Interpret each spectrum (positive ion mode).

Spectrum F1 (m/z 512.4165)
strong (>30%): 133.0863 [C6H13O3+]
medium (5-30%): 177.1125 [C8H17O4+] 239.1497 [C10H23O6+] 283.1757 [C12H27O7+] 327.2024 [C14H31O8+]
weak (<5%): 131.0704 195.1240 221.1390 468.3307
Annotation: C26H58NO8+; most likely C26H54O8 as [M+NH4]+. No structure assigned. Class: Organooxygen compounds. Observed at 7.1 min.
Chance of each structure for C26H54O8 [M+NH4]+: 0.38 Dodecylheptaglycol, CCCCCCCCCCCCOCCOCCOCCOCCOCCOCCOCCO; 0.04 CCCCCCCCCCC(C)OCCOCCOCCOCCOCCOCCOCCO (in silico); 0.04 CCCCCCCC(CCCC)OCCOCCOCCOCCOCCOCCOCCO; 0.54 not listed

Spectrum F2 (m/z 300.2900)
strong (>30%): 255.2325 [C16H31O2+] 300.2903 [C18H38NO2+ (precursor)]
weak (<5%): 90.0913 [C4H12NO+]
Annotation: Ion formula C18H38NO2+; adduct and structure open. Class: Fatty Acyls. Observed at 9.9 min.

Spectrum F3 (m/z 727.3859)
strong (>30%): 613.2700 [C32H34FN8O4+] 669.3334 [C36H42FN8O4+] 727.3853 [C38H48FN10O4+ (precursor)]
medium (5-30%): 369.1830 557.2064 [C28H26FN8O4+]
weak (<5%): 91.0860 105.9258 113.1475 245.1090 402.4903 473.8216 526.1616 662.3339
Annotation: Formula only (level 4): C38H47FN10O4, [M+H]+. Observed at 8.0 min.

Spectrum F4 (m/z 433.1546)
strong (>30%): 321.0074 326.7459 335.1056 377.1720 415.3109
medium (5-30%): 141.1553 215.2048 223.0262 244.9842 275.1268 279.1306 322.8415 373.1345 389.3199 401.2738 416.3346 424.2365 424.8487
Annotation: No confident match or formula. Observed at 7.7 min.

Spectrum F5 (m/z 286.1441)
strong (>30%): 201.0550 [C12H9O3+] 286.1444 [C17H20NO3+ (precursor)]
medium (5-30%): 147.0991
weak (<5%): 104.0707 112.0758 [C6H10NO+] 128.0820 135.0444 [C8H7O2+] 146.0930 173.0603
Annotation: Ion formula C17H20NO3+; adduct and structure open. Class: Benzodioxoles. Observed at 3.9 min.

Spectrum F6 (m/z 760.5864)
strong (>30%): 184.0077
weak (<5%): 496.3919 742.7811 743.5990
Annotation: Ion formula C42H83NO8P+; adduct and structure open. Class: Glycerophospholipids. Observed at 20.8 min.

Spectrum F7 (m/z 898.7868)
strong (>30%): 599.5500 601.4789 881.7575 [C57H101O6+]
medium (5-30%): 603.4924 863.7330
Annotation: Ion formula C57H104NO6+; adduct and structure open. Class: Glycerolipids. Observed at 27.2 min.

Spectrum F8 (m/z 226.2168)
strong (>30%): 100.0755 [C5H10NO+] 141.1482 166.1349 167.1882 208.1355
medium (5-30%): 140.1373 168.1641 169.1682 180.1841 209.1904 [C14H25O+]
weak (<5%): 128.1360 152.1724 154.1880 184.9072 190.1284 194.0888 198.1188 207.0454
Annotation: Ion formula C14H28NO+; adduct and structure open. Observed at 24.0 min.

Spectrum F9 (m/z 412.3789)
strong (>30%): 312.3264 [C20H42NO+]
medium (5-30%): 255.2609 272.2593 [C16H34NO2+] 301.1423 356.3155 [C21H42NO3+]
weak (<5%): 184.1296 338.3920 394.2238 395.3069
Annotation: Ion formula C25H50NO3+; adduct and structure open. Observed at 12.8 min.
Chance of each structure for C25H49NO3 [M+H]+: 0.12 tert-butyl N-[(2S)-3-oxoicosan-2-yl]carbamate, CCCCCCCCCCCCCCCCCC(=O)C(C)NC(=O)OC(C)(C)C; 0.88 not listed

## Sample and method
MS platform: LTQ Velos ETD
Preparation in this study: Modified Folch (MPLEx) extraction of 200 µL CSF; lipids reconstituted in methanol, CSH C18 UPLC, Velos-ETD Orbitrap, positive mode, HCD and CID fragmentation.
This injection: method: lipidomics LC-MS/MS positive mode; run type: pooled QC
Data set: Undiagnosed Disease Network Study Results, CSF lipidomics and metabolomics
